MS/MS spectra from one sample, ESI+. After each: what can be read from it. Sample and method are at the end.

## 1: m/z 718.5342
577.512 100 C37H69O4+
95.086 55
69.071 33
57.070 33 C4H9+
313.271 30 C19H37O3+
97.063 28 C6H9O+
83.083 27
339.286 27 C21H39O3+
67.054 26 C5H7+
71.085 24 C5H11+
81.068 19
308.292 19 C20H38NO+
125.132 18 C9H17+
123.079 15 C8H11O+
Annotation: PE 34:1, C39H76NO8P, [M+H]+; phosphatidylethanolamine by its class-specific fragments. Sum composition; the individual chains are not resolved. RT 34.0 min.

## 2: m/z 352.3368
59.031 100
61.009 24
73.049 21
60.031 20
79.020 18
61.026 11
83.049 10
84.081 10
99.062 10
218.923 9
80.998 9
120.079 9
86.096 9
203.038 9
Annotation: Not annotated. RT 20.7 min.

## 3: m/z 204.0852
138.053 100 C7H8NO2+ (loss of CH6O3)
84.044 46 C4H6NO+
70.066 38
126.054 33 C6H8NO2+ (loss of C2H6O3)
70.028 32 C3H4NO+
55.054 31 C4H7+
144.064 28 C6H10NO3+ (loss of C2H4O2)
53.038 18 C4H5+
84.016 18
165.963 18
85.048 18
145.068 17
57.070 17 C4H9+
121.063 17
Annotation: Ion formula C8H14NO5+; adduct and structure open. RT 2.8 min.
Candidates, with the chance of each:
6% N-acetylglucosamine, CC(=O)NC1C(O)OC(CO)C(O)C1O as [M+H-H2O]+
4% CC(=O)NC1C(O)C(O)OC(CO)C1O as [M+H-H2O]+
4% 2-Acetamidoglucal, CC(=O)NC1=COC(CO)C(O)C1O as [M+H]+
86% not listed

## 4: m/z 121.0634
77.038 100 C6H5+ (loss of C2H4O)
103.053 66 C8H7+ (loss of H2O)
55.933 51
65.039 49 C5H5+ (loss of C3H4O)
78.039 45
79.054 34 C6H7+ (loss of C2H2O)
66.042 33
51.022 33 C4H3+ (loss of C4H6O)
81.070 33
72.937 30
93.068 30 C7H9+ (loss of CO)
96.043 18
95.084 17
80.945 17
Annotation: Ion formula C8H9O+; adduct and structure open. RT 6.8 min.

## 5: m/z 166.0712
55.028 100 C2H3N2+
56.964 96
65.038 94
149.042 87
77.037 55
53.039 52
60.987 50
95.071 50
96.044 50
110.034 50 C4H4N3O+ (loss of C2H4N2)
57.045 49 C2H5N2+
68.024 49
82.062 48
66.040 48
Annotation: C6H8N5O+; most likely C6H7N5O as [M+H]+. No structure assigned. RT 2.3 min.
Candidates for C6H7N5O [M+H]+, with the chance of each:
17% Cn1c(=O)[nH]c2[nH]cnc2c1=N
9% 1-Methylguanine, Cn1c(N)nc2nc[nH]c2c1=O
6% 2-amino-7,8-dihydro-3H-pteridin-4-one, Nc1nc2c(c(=O)[nH]1)N=CCN2
68% not listed

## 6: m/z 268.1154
121.063 100 C8H9O+
122.066 19
103.052 19 C8H7+
77.038 15 C6H5+
192.854 8
243.128 7
222.109 7 C12H16NO3+ (loss of CH2O2)
80.063 7
208.004 7
95.084 7 C7H11+
96.090 7
126.019 7
113.059 7 C6H9O2+
177.876 6
Annotation: Ion formula C13H18NO5+; adduct and structure open. RT 2.9 min.

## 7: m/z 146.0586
128.047 100 C9H6N+ (loss of H2O)
65.038 87 C5H5+ (loss of C4H3NO)
91.053 81 C7H7+ (loss of C2HNO)
103.054 56 C8H7+ (loss of HNCO)
97.006 50
118.062 49
121.026 32
102.915 28
90.903 28
64.017 28 C4H2N+ (loss of C5H6O)
121.077 27
60.986 27
101.037 24 C8H5+ (loss of CH3NO)
103.932 21
Annotation: Ion formula C9H8NO+; adduct and structure open. RT 4.2 min.

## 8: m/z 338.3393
55.054 100 C4H7+
69.069 94 C5H9+
91.054 38 C7H7+
83.085 38 C6H11+
71.085 37 C5H11+
57.069 37 C4H9+
58.071 37
53.039 21
97.099 20
201.034 20
121.099 19 C9H13+
107.086 19 C8H11+
123.115 19 C9H15+
79.054 19 C6H7+
Annotation: C22H44NO+; most likely C22H43NO as [M+H]+. No structure assigned. RT 38.2 min.

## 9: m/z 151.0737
65.039 100 C5H5+ (loss of C4H6O2)
77.039 54 C6H5+ (loss of C3H6O2)
79.054 37 C6H7+ (loss of C3H4O2)
91.055 33
53.039 27 C4H5+ (loss of C5H6O2)
80.048 20
65.012 17
92.023 16
71.952 16
65.072 7
77.087 4
80.021 4
77.075 4
74.877 3
Annotation: Ion formula C9H11O2+; adduct and structure open. RT 3.1 min.

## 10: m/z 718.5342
577.517 100 C37H69O4+
83.085 76 C6H11+
97.100 68 C7H13+
81.069 66 C6H9+
578.518 65 C33H73NO4P+
109.099 54 C8H13+
137.132 41 C10H17+
95.085 39 C7H11+
69.069 37 C5H9+
111.114 32
85.101 31 C6H13+
57.070 29 C4H9+
275.160 28
123.040 27
Annotation: phosphatidylethanolamine; PE 34:1; C39H76NO8P; [M+H]+. RT 35.1 min.

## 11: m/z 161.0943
77.038 100 C6H5+ (loss of C5H8O)
91.054 64 C7H7+ (loss of C4H6O)
95.048 28 C6H7O+ (loss of C5H6)
93.069 28 C7H9+ (loss of C4H4O)
131.923 27
115.052 26 C9H7+ (loss of C2H6O)
69.032 22
103.052 18
57.035 10
77.075 6
91.081 5
91.093 4
91.994 3
77.096 3
Annotation: Ion formula C11H13O+; adduct and structure open. RT 27.3 min.

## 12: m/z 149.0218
65.038 100 C5H5+ (loss of C3O3)
121.028 37 C7H5O2+ (loss of CO)
78.997 20
93.032 19 C6H5O+ (loss of C2O2)
149.024 18
108.020 10 C6H4O2+•
54.048 10
134.098 10
82.066 10
62.990 10
72.935 10
123.091 10
138.964 10
66.042 10
Annotation: Ion formula C8H5O3+; adduct and structure open. RT 4.0 min.

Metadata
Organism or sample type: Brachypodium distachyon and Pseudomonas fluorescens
MS platform: 6520 Quadrupole Time-of-Flight LC/MS
Study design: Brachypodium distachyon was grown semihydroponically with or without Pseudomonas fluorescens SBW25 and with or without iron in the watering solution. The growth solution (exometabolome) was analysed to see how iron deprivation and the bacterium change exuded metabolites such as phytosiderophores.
Sample: strain: Bd21 and SBW25; material: plant growth solution
Data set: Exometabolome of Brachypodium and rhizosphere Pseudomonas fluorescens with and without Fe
